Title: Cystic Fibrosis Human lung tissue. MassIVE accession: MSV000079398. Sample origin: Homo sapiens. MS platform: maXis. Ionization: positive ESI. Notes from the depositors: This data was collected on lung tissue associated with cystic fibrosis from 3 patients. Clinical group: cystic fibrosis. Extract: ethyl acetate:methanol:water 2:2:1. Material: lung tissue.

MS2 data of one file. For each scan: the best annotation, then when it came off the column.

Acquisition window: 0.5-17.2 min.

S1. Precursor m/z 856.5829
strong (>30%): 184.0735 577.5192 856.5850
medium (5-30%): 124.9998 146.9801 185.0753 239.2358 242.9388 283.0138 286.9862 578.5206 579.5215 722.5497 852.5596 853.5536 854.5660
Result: Likely formula C50H82NO8P ([M+H]+, ion C50H83NO8P+). Class: Glycerophospholipids. Confidence 0.94. tR 12.5 min.
Annotated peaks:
- 239.2358: C16H31O+
- 283.0138: C15H8O4P+
- 577.5192: C37H69O4+
- 856.5850: C50H83NO8P+ precursor

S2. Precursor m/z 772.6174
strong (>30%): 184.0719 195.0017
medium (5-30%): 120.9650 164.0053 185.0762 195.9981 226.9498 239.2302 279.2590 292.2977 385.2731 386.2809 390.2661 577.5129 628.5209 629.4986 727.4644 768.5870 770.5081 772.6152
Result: ether phosphatidylcholine; PC O-36:2; C44H86NO7P; [M+H]+. tR 13.6 min.
Annotated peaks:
- 292.2977: C20H38N+
- 390.2661: C23H36NO4+
- 772.6152: C44H87NO7P+ precursor

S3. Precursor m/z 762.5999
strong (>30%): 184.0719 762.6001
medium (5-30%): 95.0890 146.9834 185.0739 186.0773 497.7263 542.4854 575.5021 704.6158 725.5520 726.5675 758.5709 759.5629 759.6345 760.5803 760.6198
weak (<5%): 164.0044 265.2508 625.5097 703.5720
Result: Lipid PC 34:0 (C42H84NO8P, [M+H]+); chains and positions are not fixed. Confidence 0.91. tR 15.5 min.
Annotated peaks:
- 265.2508: C18H33O+
- 762.6001: C42H85NO8P+ precursor

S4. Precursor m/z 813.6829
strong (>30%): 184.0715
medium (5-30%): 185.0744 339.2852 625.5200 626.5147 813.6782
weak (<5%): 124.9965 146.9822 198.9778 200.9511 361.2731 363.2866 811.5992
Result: Likely formula C47H93N2O6P ([M+H]+, ion C47H94N2O6P+). Class: Sphingolipids. Confidence 0.94. tR 12.6 min.

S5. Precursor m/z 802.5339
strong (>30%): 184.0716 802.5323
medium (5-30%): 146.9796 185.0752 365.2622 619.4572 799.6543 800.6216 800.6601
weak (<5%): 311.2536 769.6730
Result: Composition C44H78NNaO8P+; not identified further. Class: Glycerophospholipids. Another ion of the same compound would help confirm this. Confidence 0.98. tR 12.4 min.
Annotated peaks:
- 311.2536: C17H36NaO3+
- 802.5323: C44H78NNaO8P+ precursor

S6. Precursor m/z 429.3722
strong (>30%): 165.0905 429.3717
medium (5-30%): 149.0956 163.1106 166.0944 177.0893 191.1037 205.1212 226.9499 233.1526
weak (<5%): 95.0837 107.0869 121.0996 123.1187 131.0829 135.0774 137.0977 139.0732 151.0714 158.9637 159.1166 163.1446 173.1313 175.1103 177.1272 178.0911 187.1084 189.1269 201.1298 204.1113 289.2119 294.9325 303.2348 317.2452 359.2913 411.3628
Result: Composition C29H49O2+; not identified further. Confidence 0.99. tR 12.7 min.
Annotated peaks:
- 121.0996: C9H13+
- 149.0956: C10H13O+
- 159.1166: C12H15+
- 163.1106: C11H15O+
- 165.0905: C10H13O2+
- 173.1313: C13H17+
- 175.1103: C12H15O+
- 177.0893: C11H13O2+
- 177.1272: C12H17O+
- 189.1269: C13H17O+
- 205.1212: C13H17O2+
- 233.1526: C15H21O2+ (loss of C14H28)
- 317.2452: C21H33O2+ (loss of C8H16)
- 359.2913: C24H39O2+ (loss of C5H10)
- 411.3628: C29H47O+ (loss of H2O)
- 429.3717: C29H49O2+ precursor

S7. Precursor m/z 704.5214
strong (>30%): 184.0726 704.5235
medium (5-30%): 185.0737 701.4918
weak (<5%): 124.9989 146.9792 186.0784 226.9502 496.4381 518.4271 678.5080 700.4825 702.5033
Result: Likely formula C38H74NO8P ([M+H]+, ion C38H75NO8P+). Class: Glycerophospholipids. Confidence 0.98. tR 12.4 min.

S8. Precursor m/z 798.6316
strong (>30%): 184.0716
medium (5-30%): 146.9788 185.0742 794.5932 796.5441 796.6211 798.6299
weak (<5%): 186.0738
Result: Likely formula C46H88NO7P ([M+H]+, ion C46H89NO7P+). Class: Glycerophospholipids. Confidence 0.96. tR 14.2 min.

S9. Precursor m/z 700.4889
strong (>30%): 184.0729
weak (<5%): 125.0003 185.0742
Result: Likely formula C38H70NO8P ([M+H]+, ion C38H71NO8P+). Class: Glycerophospholipids. Confidence 1.00. tR 15.6 min.

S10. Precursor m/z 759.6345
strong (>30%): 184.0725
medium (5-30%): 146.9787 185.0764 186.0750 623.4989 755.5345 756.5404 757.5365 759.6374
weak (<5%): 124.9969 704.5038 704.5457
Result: Likely formula C43H87N2O6P ([M+H]+, ion C43H88N2O6P+). Class: Sphingolipids. Confidence 0.92. tR 12.4 min.

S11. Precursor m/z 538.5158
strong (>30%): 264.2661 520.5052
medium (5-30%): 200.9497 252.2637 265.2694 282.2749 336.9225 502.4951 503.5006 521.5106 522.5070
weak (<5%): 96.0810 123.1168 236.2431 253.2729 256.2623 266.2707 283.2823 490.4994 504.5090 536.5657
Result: Cer 18:1;O2/16:0, C34H67NO3, [M+H]+ (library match). (ceramide). tR 14.1 min.
Annotated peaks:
- 256.2623: C16H34NO+
- 264.2661: C18H34N+
- 490.4994: C33H64NO+ (loss of CH4O2)
- 502.4951: C34H64NO+ (loss of 2 H2O)
- 520.5052: C34H66NO2+ (loss of H2O)

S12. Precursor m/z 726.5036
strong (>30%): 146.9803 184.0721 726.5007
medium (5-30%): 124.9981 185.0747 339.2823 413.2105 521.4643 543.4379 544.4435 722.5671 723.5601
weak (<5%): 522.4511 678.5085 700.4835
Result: Composition C38H74NNaO8P+; not identified further. Class: Glycerophospholipids. Confidence 0.93. tR 12.5 min.
Annotated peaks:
- 700.4835: C36H72NNaO8P+ (loss of C2H2)
- 726.5007: C38H74NNaO8P+ precursor

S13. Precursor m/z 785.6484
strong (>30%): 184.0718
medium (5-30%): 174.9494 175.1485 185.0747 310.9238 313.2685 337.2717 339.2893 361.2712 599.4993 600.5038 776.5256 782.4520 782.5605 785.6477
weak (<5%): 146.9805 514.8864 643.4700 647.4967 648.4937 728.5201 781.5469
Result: Lipid SM 40:2;O2 (C45H89N2O6P, [M+H]+); chains and positions are not fixed. Confidence 0.91. tR 12.2 min.
Annotated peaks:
- 175.1485: C13H19+
- 785.6477: C45H90N2O6P+ precursor

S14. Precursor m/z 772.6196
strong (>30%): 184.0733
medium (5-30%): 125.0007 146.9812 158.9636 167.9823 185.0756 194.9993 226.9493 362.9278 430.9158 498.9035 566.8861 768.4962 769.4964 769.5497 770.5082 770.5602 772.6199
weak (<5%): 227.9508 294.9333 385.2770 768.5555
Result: Likely formula C44H86NO7P ([M+H]+, ion C44H87NO7P+). Class: Glycerophospholipids. Confidence 1.00. tR 14.2 min.

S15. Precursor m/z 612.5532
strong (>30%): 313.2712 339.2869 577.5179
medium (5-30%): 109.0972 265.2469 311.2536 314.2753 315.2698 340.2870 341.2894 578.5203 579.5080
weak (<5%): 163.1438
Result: Composition C37H74NO5+; not identified further. Class: Glycerolipids. Confidence 1.00. tR 13.3 min.
Annotated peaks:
- 313.2712: C19H37O3+
- 315.2698: C22H35O+
- 339.2869: C21H39O3+
- 340.2870: C20H38NO3+
- 577.5179: C37H69O4+ (loss of H2O + NH3)

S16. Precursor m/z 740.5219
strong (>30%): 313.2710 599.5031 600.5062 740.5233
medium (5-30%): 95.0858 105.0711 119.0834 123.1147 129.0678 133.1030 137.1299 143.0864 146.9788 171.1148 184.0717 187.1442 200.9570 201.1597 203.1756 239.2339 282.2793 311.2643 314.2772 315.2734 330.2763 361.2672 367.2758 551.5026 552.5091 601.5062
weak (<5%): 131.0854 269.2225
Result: Composition C41H75NO8P+; not identified further. Class: Glycerophospholipids. Confidence 1.00. tR 13.6 min.
Annotated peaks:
- 95.0858: C7H11+
- 131.0854: C10H11+
- 143.0864: C11H11+
- 282.2793: C18H36NO+
- 313.2710: C19H37O3+
- 551.5026: C35H67O4+ (loss of C6H8NO4P)
- 599.5031: C39H67O4+ (loss of C2H8NO4P)
- 740.5233: C41H75NO8P+ precursor

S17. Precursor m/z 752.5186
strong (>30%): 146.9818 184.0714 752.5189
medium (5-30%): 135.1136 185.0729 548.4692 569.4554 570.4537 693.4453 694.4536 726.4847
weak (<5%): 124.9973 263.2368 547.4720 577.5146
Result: Composition C40H76NNaO8P+; not identified further. Class: Glycerophospholipids. Another ion of the same compound would help confirm this. Confidence 0.92. tR 13.3 min.
Annotated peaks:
- 263.2368: C18H31O+
- 548.4692: C34H62NO4+
- 693.4453: C37H67NaO8P+ (loss of C3H9N)
- 752.5189: C40H76NNaO8P+ precursor
